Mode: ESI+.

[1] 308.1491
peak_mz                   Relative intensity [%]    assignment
85.065                    4                         C5H9O+
86.097                    5                         C5H12N+
95.060                    4
108.044                   3                         C6H6NO+
109.065                   29                        C7H9O+
121.065                   4                         C8H9O+
124.039                   7                         C6H6NO2+
133.101                   3                         C10H13+
138.055                   9                         C7H8NO2+
150.055                   4                         C8H8NO2+
152.071                   4                         C8H10NO2+
166.050                   9                         C8H8NO3+
182.081                   14                        C9H12NO3+
183.079                   6
202.085                   4
214.017                   10
230.081                   3                         C13H12NO3+ loss of C3H10O2
242.092                   3
244.097                   4                         C14H14NO3+ loss of C2H8O2
244.133                   7                         C15H18NO2+ loss of CH2O2 + H2O
246.149                   3                         C15H20NO2+ loss of CH2O3
247.086                   9
248.092                   4                         C13H14NO4+ loss of C3H8O
248.124                   8
248.151                   4
262.106                   4
262.144                   5                         C15H20NO3+ loss of CH2O2
262.179                   8
272.129                   4                         C16H18NO3+ loss of 2 H2O
276.090                   5
276.140                   3
290.104                   8
290.143                   14
290.179                   6
291.075                   13
308.151                   100                       precursor
Call: The ion is C16H22NO5+. tR 3.9 min.

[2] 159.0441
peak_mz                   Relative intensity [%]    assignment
99.008                    8
99.044                    11
103.054                   53                        C8H7+ loss of C2O2
127.039                   20
131.049                   100                       C9H7O+ loss of CO
131.085                   3
141.055                   3
159.044                   54                        precursor
Call: The ion is C10H7O2+. tR 3.9 min.
Candidates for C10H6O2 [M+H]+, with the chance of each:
30% 1,4-Naphthoquinone, O=C1C=CC(=O)c2ccccc21
21% 1,2-Naphthoquinone, O=C1C=Cc2ccccc2C1=O
3% 3-methylideneindene-1,2-dione, C=C1C(=O)C(=O)c2ccccc21
46% something else

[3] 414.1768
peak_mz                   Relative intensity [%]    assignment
86.096                    3
136.062                   37
215.143                   3
241.122                   2
243.138                   2
282.102                   3
305.138                   2
315.122                   3
333.133                   4                         C18H21O6+ loss of CH7NO3
351.144                   3
361.128                   5                         C19H21O7+ loss of 2 H2O + NH3
379.139                   100                       C19H23O8+ loss of H2O + NH3
397.150                   6                         C19H25O9+ loss of NH3
Call: Ion C19H28NO9+, likely [M+NH4]+ of C19H24O9; structure open. tR 3.9 min.

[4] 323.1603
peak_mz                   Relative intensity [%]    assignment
83.049                    2
86.097                    3
109.065                   2
119.086                   2
124.076                   100                       C7H10NO+
147.081                   2
163.111                   5                         C11H15O+
164.070                   3
181.122                   2
182.081                   3
189.089                   3
219.090                   2
264.088                   2
279.113                   12
287.101                   3
291.076                   5
291.135                   3
305.110                   4
305.149                   7                         C16H21N2O4+ loss of H2O
306.135                   4
323.160                   21                        precursor
Call: The ion is C16H23N2O5+. tR 3.9 min.

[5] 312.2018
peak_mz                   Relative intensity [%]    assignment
75.044                    4
85.029                    5                         C4H5O2+
86.097                    4
87.044                    100                       C4H7O2+
89.060                    82                        C4H9O2+
99.044                    14                        C5H7O2+
103.075                   22                        C5H11O2+
104.079                   6
107.070                   6                         C4H11O3+
121.086                   4
131.070                   41                        C6H11O3+
133.086                   58                        C6H13O3+
151.075                   4
165.066                   8
166.122                   11                        C10H16NO+
168.139                   8                         C10H18NO+
169.086                   8                         C9H13O3+
175.097                   29
177.112                   13                        C8H17O4+
203.107                   5
207.123                   6                         C9H19O5+
209.138                   9                         C9H21O5+
219.122                   5                         C10H19O5+ loss of C3H11NO2
231.101                   10
248.132                   4
249.111                   8
259.096                   5
267.136                   6
268.110                   4
277.107                   13
294.114                   5
294.175                   6
294.209                   5
295.117                   10
295.175                   7                         C13H27O7+ loss of NH3
312.197                   33
Call: Ion C13H30NO7+, likely [M+NH4]+ of C13H26O7; structure open. tR 4.0 min.
Candidates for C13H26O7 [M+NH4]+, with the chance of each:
18% COCCOCCOCCOCCOCCC(=O)OC
82% something else

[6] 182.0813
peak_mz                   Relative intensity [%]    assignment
91.054                    3
93.070                    5
94.065                    7                         C6H8N+ loss of C3H4O3
108.081                   28                        C7H10N+ loss of C2H2O3
110.060                   2
120.081                   3                         C8H10N+ loss of CH2O3
122.060                   46                        C7H8NO+ loss of C2H4O2
122.104                   2
123.021                   2
124.024                   2
124.076                   2                         C7H10NO+ loss of C2H2O2
126.091                   3
136.076                   88                        C8H10NO+ loss of CH2O2
137.060                   2
140.070                   9                         C7H10NO2+ loss of C2H2O
152.107                   2
154.086                   74                        C8H12NO2+ loss of CO
164.034                   4
164.070                   34                        C9H10NO2+ loss of H2O
164.105                   2
167.073                   2
182.081                   100                       precursor
Call: Level 3: related to the [M+H]+ ion of N-Benzyloxycarbonylglycine, O=C(O)CNC(=O)OCc1ccccc1, with -CO (-27.9949 Da). (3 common, 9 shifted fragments) Formula C9H11NO3, [M+H]+. The scaffold is a hypothesis. tR 4.0 min.

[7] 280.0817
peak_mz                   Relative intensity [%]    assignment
84.081                    10                        C5H10N+
85.028                    73                        C4H5O2+
86.097                    10
91.054                    11                        C7H7+
120.081                   18                        C8H10N+
121.084                   10
136.076                   50                        C8H10NO+
146.060                   11                        C9H8NO+
148.076                   24                        C9H10NO+
160.076                   19                        C10H10NO+
162.055                   23                        C9H8NO2+
162.091                   22                        C10H12NO+
164.070                   31                        C9H10NO2+
176.070                   9                         C10H10NO2+
178.086                   28                        C10H12NO2+
188.070                   23                        C11H10NO2+ loss of C2H4O4
190.086                   35                        C11H12NO2+ loss of C2H2O4
192.065                   29                        C10H10NO3+ loss of C3H4O3
206.081                   48                        C11H12NO3+ loss of C2H2O3
216.065                   21                        C12H10NO3+ loss of CH2O2 + H2O
220.095                   10
220.134                   9
221.080                   12                        C12H13O4+ loss of CHNO2
230.137                   19
234.076                   100                       C12H12NO4+ loss of CH2O2
234.110                   15
244.099                   9
248.092                   9
248.127                   13
248.149                   82
262.072                   31                        C13H12NO5+ loss of H2O
262.108                   37
262.145                   28
262.180                   12
263.079                   13                        C13H13NO5+•
280.081                   57                        precursor
Call: The ion is C13H14NO6+. tR 4.0 min.

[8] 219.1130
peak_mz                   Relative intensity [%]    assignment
120.081                   4
124.084                   3
130.065                   2
131.085                   2
132.044                   2                         C8H6NO+ loss of C4H9NO
132.081                   6                         C9H10N+ loss of C3H5NO2
145.101                   2
159.092                   74                        C10H11N2+ loss of C2H4O2
160.076                   100                       C10H10NO+ loss of C2H5NO
166.094                   5
173.096                   3
177.102                   41                        C10H13N2O+ loss of C2H2O
188.070                   7
191.027                   4
191.118                   7
201.068                   3
201.103                   20                        C12H13N2O+ loss of H2O
219.114                   41                        precursor
Call: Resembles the [M+H]+ spectrum of C5:0 Serotonin (CCCCC(=O)NCCc1c[nH]c2ccc(O)cc12, m/z 261.1598); the precursor differs by -C3H6. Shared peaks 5, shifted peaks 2. So [M+H]+ of C12H14N2O2. Treat the relationship as a lead only. tR 4.0 min.

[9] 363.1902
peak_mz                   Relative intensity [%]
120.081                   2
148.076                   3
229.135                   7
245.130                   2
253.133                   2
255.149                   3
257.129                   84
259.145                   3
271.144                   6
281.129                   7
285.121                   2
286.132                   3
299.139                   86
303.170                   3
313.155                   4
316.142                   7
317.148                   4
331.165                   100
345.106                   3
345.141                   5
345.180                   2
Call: Unassigned. tR 4.0 min.

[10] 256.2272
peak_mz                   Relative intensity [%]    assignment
81.070                    5                         C6H9+
98.096                    44                        C6H12N+
110.096                   3
123.117                   6                         C9H15+
133.101                   2
179.107                   2
220.206                   19                        C15H26N+ loss of 2 H2O
221.117                   2
238.125                   4
238.217                   73                        C15H28NO+ loss of H2O
239.092                   2
239.127                   2
256.227                   100                       precursor
Call: Ion C15H30NO2+, likely [M+H]+ of C15H29NO2; structure open. tR 4.1 min.

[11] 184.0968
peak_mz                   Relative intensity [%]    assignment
96.081                    2
110.060                   5                         C6H8NO+ loss of C3H6O2
122.096                   3
124.076                   100                       C7H10NO+ loss of C2H4O2
138.091                   27                        C8H12NO+ loss of CH2O2
166.086                   28                        C9H12NO2+ loss of H2O
184.097                   58                        precursor
Call: Ion C9H14NO3+, likely [M+H]+ of C9H13NO3; structure open. tR 4.1 min.
Candidates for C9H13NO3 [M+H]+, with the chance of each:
7% CC1(C)OC(=O)C2C(=O)NCCC21
4% O=C(O)CC12CCCN1C(=O)CC2 (in silico)
89% something else

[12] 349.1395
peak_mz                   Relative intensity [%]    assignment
120.081                   2
176.070                   4                         C10H10NO2+
212.107                   5                         C14H14NO+
214.123                   3
239.121                   2
240.102                   10                        C15H14NO2+
241.110                   6
242.118                   32                        C15H16NO2+
244.096                   7                         C14H14NO3+
245.130                   2
257.129                   10                        C15H17N2O2+ loss of C2H4O4
258.114                   4
259.145                   5                         C15H19N2O2+ loss of C2H2O4
260.128                   2
261.124                   6                         C14H17N2O3+ loss of C3H4O3
267.112                   3
268.097                   5                         C16H14NO3+ loss of CH7NO3
269.129                   8                         C16H17N2O2+ loss of CH4O4
270.113                   15                        C16H16NO3+ loss of CH5NO3
271.109                   4
272.091                   3
285.123                   14                        C16H17N2O3+ loss of CH2O2 + H2O
286.107                   15                        C16H16NO4+ loss of CH5NO2
287.139                   16                        C16H19N2O3+ loss of CH2O3
289.118                   5                         C15H17N2O4+ loss of C2H4O2
303.134                   11                        C16H19N2O4+ loss of CH2O2
304.118                   3
313.117                   5
314.102                   16                        C17H16NO5+ loss of H2O + NH3
317.113                   3
321.145                   3
331.129                   100                       C17H19N2O5+ loss of H2O
331.162                   5
332.113                   3
349.139                   75                        precursor
Call: The ion is C17H21N2O6+. tR 4.1 min.

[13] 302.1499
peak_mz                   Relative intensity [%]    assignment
81.070                    4
86.097                    5
99.044                    2
99.080                    8
114.055                   22
116.071                   21
125.071                   3
130.065                   12
132.081                   21                        C9H10N+
132.102                   4
143.118                   10
144.081                   17                        C10H10N+
159.092                   100                       C10H11N2+
170.060                   28                        C11H8NO+
171.076                   6
172.076                   7
183.080                   2
239.070                   13
249.112                   3
256.095                   3
257.128                   6                         C15H17N2O2+ loss of CH3NO
267.122                   4
284.095                   3
284.133                   3
285.123                   60                        C16H17N2O3+ loss of NH3
Call: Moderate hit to trp-pro, NC(Cc1c[nH]c2ccccc12)C(=O)N1CCCC1C(=O)O; C16H19N3O3 as [M+H]+. The formula is firmer than the structure. Class: Organic acids and derivatives > Carboxylic acids and derivatives. tR 4.1 min.

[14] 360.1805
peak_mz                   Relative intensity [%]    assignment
86.097                    2
120.081                   3
213.124                   3
217.135                   2
282.149                   3
300.159                   12                        C18H22NO3+ loss of C2H4O2
314.176                   12                        C19H24NO3+ loss of CH2O2
325.128                   2
342.170                   97                        C20H24NO4+ loss of H2O
360.181                   100                       precursor
Call: The ion is C20H26NO5+. tR 4.1 min.

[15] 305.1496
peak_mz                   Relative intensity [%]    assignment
83.049                    1                         C5H7O+
86.097                    2                         C5H12N+
95.049                    2                         C6H7O+
99.044                    2                         C5H7O2+
107.086                   2                         C8H11+
109.065                   2                         C7H9O+
123.081                   2                         C8H11O+
136.076                   2                         C8H10NO+
161.107                   13                        C10H13N2+
164.070                   2                         C9H10NO2+
199.110                   2
204.089                   2
205.098                   3
217.101                   2
218.081                   10                        C12H12NO3+ loss of C4H9NO
227.118                   1                         C14H15N2O+ loss of C2H6O3
228.102                   2                         C14H14NO2+ loss of C2H7NO2
231.112                   2                         C13H15N2O2+ loss of C3H6O2
241.097                   2                         C14H13N2O2+ loss of C2H8O2
245.092                   2                         C13H13N2O3+ loss of C3H8O
245.132                   3
255.112                   3                         C15H15N2O2+ loss of CH6O2
259.107                   5                         C14H15N2O3+ loss of C2H6O
259.143                   3
261.161                   2
263.104                   2
269.091                   2
273.123                   13                        C15H17N2O3+ loss of CH4O
274.131                   2                         C15H18N2O3+•
277.118                   2                         C14H17N2O4+ loss of C2H4
287.057                   1
287.102                   11
287.139                   22                        C16H19N2O3+ loss of H2O
287.173                   3
288.123                   4                         C16H18NO4+ loss of NH3
305.150                   100                       precursor
Call: The ion is C16H21N2O4+. tR 4.1 min.

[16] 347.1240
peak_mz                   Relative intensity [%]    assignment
92.049                    4                         C6H6N+
120.044                   3                         C7H6NO+
138.055                   13                        C7H8NO2+
164.071                   9                         C9H10NO2+
166.050                   14                        C8H8NO3+
176.071                   2                         C10H10NO2+
182.081                   14                        C9H12NO3+
198.091                   5                         C13H12NO+
212.107                   3                         C14H14NO+
213.102                   2                         C13H13N2O+
214.087                   2
226.086                   19                        C14H12NO2+
227.082                   4                         C13H11N2O2+
238.086                   2                         C15H12NO2+
240.102                   6                         C15H14NO2+
241.097                   25                        C14H13N2O2+
255.113                   4                         C15H15N2O2+ loss of C2H4O4
256.097                   5                         C15H14NO3+ loss of C2H5NO3
258.112                   3                         C15H16NO3+ loss of C2H3NO3
259.108                   5                         C14H15N2O3+ loss of C3H4O3
265.098                   2                         C16H13N2O2+ loss of CH6O4
267.113                   5                         C16H15N2O2+ loss of CH4O4
268.097                   14                        C16H14NO3+ loss of CH5NO3
269.092                   15                        C15H13N2O3+ loss of C2H6O3
283.108                   9                         C16H15N2O3+ loss of CH2O2 + H2O
284.092                   4                         C16H14NO4+ loss of CH5NO2
286.108                   8                         C16H16NO4+ loss of CH3NO2
287.103                   28                        C15H15N2O4+ loss of C2H4O2
293.092                   2                         C17H13N2O3+ loss of 3 H2O
301.118                   28                        C16H17N2O4+ loss of CH2O2
311.102                   9                         C17H15N2O4+ loss of 2 H2O
315.078                   5
319.129                   10                        C16H19N2O5+ loss of CO
329.112                   9                         C17H17N2O5+ loss of H2O
329.149                   3
347.124                   100                       precursor
Call: Ion C17H19N2O6+, likely [M+H]+ of C17H18N2O6; structure open. tR 4.1 min.

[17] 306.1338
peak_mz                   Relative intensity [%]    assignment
99.044                    3
186.091                   3
187.099                   3
212.071                   2
214.086                   14                        C13H12NO2+ loss of C3H8O3
215.094                   10
228.101                   3
245.129                   3
246.113                   2
256.097                   4                         C15H14NO3+ loss of CH6O2
271.117                   2
271.152                   2
274.107                   100                       C15H16NO4+ loss of CH4O
288.047                   2
288.143                   20
306.135                   18                        precursor
Call: Tentative composition C16H20NO5+. tR 4.2 min.

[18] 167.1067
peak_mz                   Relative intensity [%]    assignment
79.054                    38                        C6H7+ loss of C4H8O2
81.034                    4                         C5H5O+ loss of C5H10O
81.070                    29                        C6H9+ loss of C4H6O2
83.049                    7                         C5H7O+ loss of C5H8O
84.960                    77
85.065                    32                        C5H9O+ loss of C5H6O
91.054                    22                        C7H7+ loss of C3H8O2
93.070                    51                        C7H9+ loss of C3H6O2
95.049                    14                        C6H7O+ loss of C4H8O
95.085                    20                        C7H11+ loss of C3H4O2
97.028                    6                         C5H5O2+ loss of C5H10
97.065                    25                        C6H9O+ loss of C4H6O
97.101                    8                         C7H13+ loss of C3H2O2
99.044                    5                         C5H7O2+ loss of C5H8
102.970                   19
105.070                   16                        C8H9+ loss of C2H6O2
107.049                   15                        C7H7O+ loss of C3H8O
107.086                   100                       C8H11+ loss of C2H4O2
109.065                   85                        C7H9O+ loss of C3H6O
111.044                   8                         C6H7O2+ loss of C4H8
111.081                   8                         C7H11O+ loss of C3H4O
120.981                   11
121.065                   31                        C8H9O+ loss of C2H6O
121.101                   69
123.080                   53                        C8H11O+ loss of C2H4O
123.116                   5                         C9H15+ loss of CO2
125.060                   35                        C7H9O2+ loss of C3H6
125.096                   32                        C8H13O+ loss of C2H2O
131.085                   26                        C10H11+ loss of 2 H2O
138.067                   4
139.075                   13                        C8H11O2+ loss of C2H4
139.112                   11                        C9H15O+ loss of CO
143.997                   8
149.060                   25
149.096                   57                        C10H13O+ loss of H2O
167.106                   63                        precursor
Call: The ion is C10H15O2+. tR 4.2 min.

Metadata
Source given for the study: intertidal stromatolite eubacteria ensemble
MS platform: Q Exactive
Study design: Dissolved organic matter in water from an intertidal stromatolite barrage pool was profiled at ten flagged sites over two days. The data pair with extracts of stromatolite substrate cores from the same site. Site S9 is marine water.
Sample: setting: stromatolite barrage pool; site: S10; material: pool water (dissolved organic matter); method: C18 reverse phase, positive ESI, Q Exactive
Dataset: South African (Nov 2018) stromatolites Dissolved Organic Matter analysis of Schoenmakerskop barrage pool
